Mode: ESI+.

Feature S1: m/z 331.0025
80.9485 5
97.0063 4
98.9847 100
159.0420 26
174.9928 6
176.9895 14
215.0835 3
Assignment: Unassigned. Elutes at 11.7 min. CE 27.5.

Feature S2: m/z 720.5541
86.0971 4
184.0736 100 C5H15NO4P+
Assignment: Level 3: PC 31:0 | C39H78NO8P | [M+H]+. Elutes at 10.7 min. CE 27.5.

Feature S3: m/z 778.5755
67.0550 20 C5H7+
81.0707 23 C6H9+
91.0548 13 C7H7+
93.0704 15 C7H9+
95.0862 20 C7H11+
107.0861 12 C8H11+
121.1017 10 C9H13+
294.3166 14 C20H40N+
387.2901 100 C25H39O3+
392.2936 23 C20H43NO4P+
Assignment: Composition C45H81NO7P+; not identified further. Elutes at 12.2 min. CE 27.5.

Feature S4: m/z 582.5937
97.0070 33
106.9511 9
174.9379 6
242.9262 24
251.2386 6
281.2955 54 C18H37N2+
282.2794 100 C18H36NO+
299.3062 61 C18H39N2O+
438.1969 6
537.5376 19 C34H69N2O2+
Assignment: Composition C36H76N3O2+; not identified further. Another ion of the same compound would help confirm this. Elutes at 13.3 min. CE 27.5.

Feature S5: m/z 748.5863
66.0706 6
86.0971 3
184.0737 100 C5H15NO4P+
Assignment: PC 33:0, C41H82NO8P, [M+H]+; phosphatidylcholine by its class-specific fragments. Elutes at 12.2 min. CE 27.5.

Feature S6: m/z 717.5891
86.0971 4 C5H12N+
146.9820 7
184.0737 100 C5H15NO4P+
Assignment: Ion C40H82N2O6P+, likely [M+H]+ of C40H81N2O6P; structure open. Elutes at 10.5 min. CE 27.5.

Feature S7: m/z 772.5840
86.0971 5 C5H12N+
184.0737 100 C5H15NO4P+
Assignment: Composition C43H83NO8P+; not identified further. Elutes at 10.6 min. CE 27.5.

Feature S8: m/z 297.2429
95.0497 39 C6H7O+
95.0862 35 C7H11+
97.0080 64
107.0865 30 C8H11+
109.1016 45 C8H13+
121.1018 34 C9H13+
164.9206 39
166.9168 42
238.0929 31
279.2327 100 C18H31O2+
Assignment: Composition C18H33O3+; not identified further. Elutes at 33.6 min. CE 27.5.

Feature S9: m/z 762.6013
86.0972 5 C5H12N+
184.0738 100 C5H15NO4P+
226.9518 3
Assignment: Lipid: PC 34:0 (C42H84NO8P, [M+H]+). Sum composition; the individual chains are not resolved. Elutes at 13.2 min. CE 27.5.

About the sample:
Organism or sample type: Homo sapiens
Mass spectrometer: Thermo Q Exactive Orbitrap
Run details: time: day 0; material: Adipocyte spheroids; extract: ACN phase; strain: TERT-hWA; method: ACN phase; reversed phase C18; positive mode; treatment: adipogenic differentiation cocktail
Data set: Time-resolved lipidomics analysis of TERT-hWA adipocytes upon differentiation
